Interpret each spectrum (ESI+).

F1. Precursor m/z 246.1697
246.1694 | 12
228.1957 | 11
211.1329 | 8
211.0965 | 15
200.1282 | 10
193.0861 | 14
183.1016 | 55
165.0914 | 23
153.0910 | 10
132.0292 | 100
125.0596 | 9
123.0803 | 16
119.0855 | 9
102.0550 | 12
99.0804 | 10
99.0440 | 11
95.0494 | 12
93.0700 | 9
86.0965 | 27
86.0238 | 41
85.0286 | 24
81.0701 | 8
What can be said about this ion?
Composition C12H24NO4+; not identified further. Estimated probability 0.98. Retention 1.6 min.
Peak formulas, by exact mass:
246.1694 precursor
211.1329 C12H19O3+ (H2O + NH3 lost)
200.1282 C10H18NO3+ (C2H6O lost)
183.1016 C10H15O3+ (C2H9NO lost)
165.0914 C10H13O2+ (C2H11NO2 lost)
153.0910 C9H13O2+ (C3H11NO2 lost)
132.0292 C4H6NO4+
125.0596 C7H9O2+
119.0855 C9H11+
102.0550 C4H8NO2+
99.0804 C6H11O+
99.0440 C5H7O2+
95.0494 C6H7O+
93.0700 C7H9+
86.0965 C5H12N+
86.0238 C3H4NO2+
85.0286 C4H5O2+
81.0701 C6H9+

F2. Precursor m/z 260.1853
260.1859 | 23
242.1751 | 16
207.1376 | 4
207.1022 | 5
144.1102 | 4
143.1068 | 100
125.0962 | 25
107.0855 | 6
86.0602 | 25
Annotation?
Composition C13H26NO4+; not identified further. Estimated probability 0.99. Retention 1.6 min.
Peak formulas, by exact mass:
260.1859 precursor
242.1751 C13H24NO3+ (H2O lost)
207.1376 C13H19O2+ (2 H2O + NH3 lost)
143.1068 C8H15O2+
107.0855 C8H11+

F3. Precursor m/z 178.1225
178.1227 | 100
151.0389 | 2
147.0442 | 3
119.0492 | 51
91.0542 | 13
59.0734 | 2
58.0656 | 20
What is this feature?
Composition C11H16NO+; not identified further. Estimated probability 1.00. Retention 1.8 min.
Ranked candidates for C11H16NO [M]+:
(2-formylphenyl)methyl-trimethylazanium, C[N+](C)(C)Cc1ccccc1C=O: 16%
trimethyl(phenacyl)azanium, C[N+](C)(C)CC(=O)c1ccccc1: 9%
(3-formylphenyl)methyl-trimethylazanium, C[N+](C)(C)Cc1cccc(C=O)c1: 6%
not listed: 69%
Peak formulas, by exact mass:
178.1227 precursor
119.0492 C8H7O+ (C3H9N lost)
91.0542 C7H7+ (C4H9NO lost)
58.0656 C3H8N+

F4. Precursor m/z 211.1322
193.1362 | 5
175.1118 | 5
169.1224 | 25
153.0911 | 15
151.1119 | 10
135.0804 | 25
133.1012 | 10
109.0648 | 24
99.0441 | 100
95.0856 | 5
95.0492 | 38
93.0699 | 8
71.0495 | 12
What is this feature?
Composition C12H19O3+; not identified further. Estimated probability 1.00. Retention 1.8 min.
Peak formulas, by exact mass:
175.1118 C12H15O+ (2 H2O lost)
169.1224 C10H17O2+ (C2H2O lost)
153.0911 C9H13O2+ (C3H6O lost)
151.1119 C10H15O+ (C2H4O2 lost)
135.0804 C9H11O+ (C3H8O2 lost)
109.0648 C7H9O+
99.0441 C5H7O2+
95.0856 C7H11+
95.0492 C6H7O+
93.0699 C7H9+
71.0495 C4H7O+

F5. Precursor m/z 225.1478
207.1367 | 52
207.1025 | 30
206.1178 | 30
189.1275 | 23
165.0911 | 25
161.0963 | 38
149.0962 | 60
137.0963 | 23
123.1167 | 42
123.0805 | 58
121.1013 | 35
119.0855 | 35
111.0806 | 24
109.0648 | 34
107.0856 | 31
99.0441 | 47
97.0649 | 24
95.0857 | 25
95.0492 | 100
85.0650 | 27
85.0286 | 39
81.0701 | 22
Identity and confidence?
Composition C13H21O3+; not identified further. Estimated probability 1.00. Retention 1.9 min.
Peak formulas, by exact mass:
189.1275 C13H17O+ (2 H2O lost)
165.0911 C10H13O2+ (C3H8O lost)
161.0963 C11H13O+ (C2H8O2 lost)
149.0962 C10H13O+ (C3H8O2 lost)
137.0963 C9H13O+ (C4H8O2 lost)
123.1167 C9H15+
119.0855 C9H11+
111.0806 C7H11O+
109.0648 C7H9O+
107.0856 C8H11+
99.0441 C5H7O2+
97.0649 C6H9O+
95.0857 C7H11+
95.0492 C6H7O+
85.0650 C5H9O+
85.0286 C4H5O2+
81.0701 C6H9+

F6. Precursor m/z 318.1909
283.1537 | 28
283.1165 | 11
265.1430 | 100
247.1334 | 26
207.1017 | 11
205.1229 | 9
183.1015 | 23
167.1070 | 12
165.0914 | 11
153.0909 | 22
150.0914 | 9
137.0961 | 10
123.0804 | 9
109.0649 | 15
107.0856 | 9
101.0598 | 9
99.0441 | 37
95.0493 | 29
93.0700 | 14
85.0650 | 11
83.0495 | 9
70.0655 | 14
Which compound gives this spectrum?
Likely formula C15H24O6 ([M+NH4]+, ion C15H28NO6+). Estimated probability 0.96. Retention 1.9 min.
Peak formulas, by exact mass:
283.1537 C15H23O5+ (H2O + NH3 lost)
265.1430 C15H21O4+ (2 H2O + NH3 lost)
247.1334 C15H19O3+ (H9NO3 lost)
207.1017 C12H15O3+
205.1229 C13H17O2+
183.1015 C10H15O3+
167.1070 C10H15O2+
165.0914 C10H13O2+
153.0909 C9H13O2+
150.0914 C9H12NO+
137.0961 C9H13O+
109.0649 C7H9O+
107.0856 C8H11+
101.0598 C5H9O2+
99.0441 C5H7O2+
95.0493 C6H7O+
93.0700 C7H9+
85.0650 C5H9O+
83.0495 C5H7O+

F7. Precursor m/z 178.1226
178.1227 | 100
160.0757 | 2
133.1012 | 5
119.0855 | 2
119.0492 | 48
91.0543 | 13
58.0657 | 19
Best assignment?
Composition C11H16NO+; not identified further. Estimated probability 1.00. Retention 2.0 min.
Ranked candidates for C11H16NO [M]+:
(2-formylphenyl)methyl-trimethylazanium, C[N+](C)(C)Cc1ccccc1C=O: 16%
trimethyl(phenacyl)azanium, C[N+](C)(C)CC(=O)c1ccccc1: 9%
(3-formylphenyl)methyl-trimethylazanium, C[N+](C)(C)Cc1cccc(C=O)c1: 6%
not listed: 69%
Peak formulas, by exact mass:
178.1227 precursor
119.0855 C9H11+ (C2H5NO lost)
119.0492 C8H7O+ (C3H9N lost)
91.0543 C7H7+ (C4H9NO lost)
58.0657 C3H8N+

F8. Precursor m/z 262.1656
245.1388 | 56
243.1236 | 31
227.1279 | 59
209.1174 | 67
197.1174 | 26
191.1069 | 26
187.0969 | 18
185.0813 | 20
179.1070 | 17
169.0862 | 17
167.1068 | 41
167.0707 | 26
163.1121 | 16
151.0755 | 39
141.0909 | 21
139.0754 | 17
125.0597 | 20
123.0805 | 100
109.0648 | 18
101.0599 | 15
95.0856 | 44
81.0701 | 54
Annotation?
Likely formula C12H20O5 ([M+NH4]+, ion C12H24NO5+). Estimated probability 0.95. Retention 2.0 min.
Peak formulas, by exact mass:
245.1388 C12H21O5+ (NH3 lost)
227.1279 C12H19O4+ (H2O + NH3 lost)
209.1174 C12H17O3+ (2 H2O + NH3 lost)
197.1174 C11H17O3+ (CH7NO2 lost)
191.1069 C12H15O2+ (H9NO3 lost)
187.0969 C9H15O4+ (C3H9NO lost)
185.0813 C9H13O4+ (C3H11NO lost)
179.1070 C11H15O2+ (CH9NO3 lost)
169.0862 C9H13O3+ (C3H11NO2 lost)
167.1068 C10H15O2+ (C2H9NO3 lost)
167.0707 C9H11O3+ (C3H13NO2 lost)
163.1121 C11H15O+ (CH9NO4 lost)
151.0755 C9H11O2+
141.0909 C8H13O2+
139.0754 C8H11O2+
125.0597 C7H9O2+
109.0648 C7H9O+
101.0599 C5H9O2+
95.0856 C7H11+
81.0701 C6H9+

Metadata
Sample origin: Homo sapiens
Mass spectrometer: Q Exactive
Study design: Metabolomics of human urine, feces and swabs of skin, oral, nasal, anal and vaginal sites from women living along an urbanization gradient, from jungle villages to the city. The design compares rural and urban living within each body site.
Material: anal region
Clinical group: healthy
Extract: ethanol-water (9:1)
Method: C18 positive ESI, Q Exactive
Project: Amerindians UrbanizationGradient
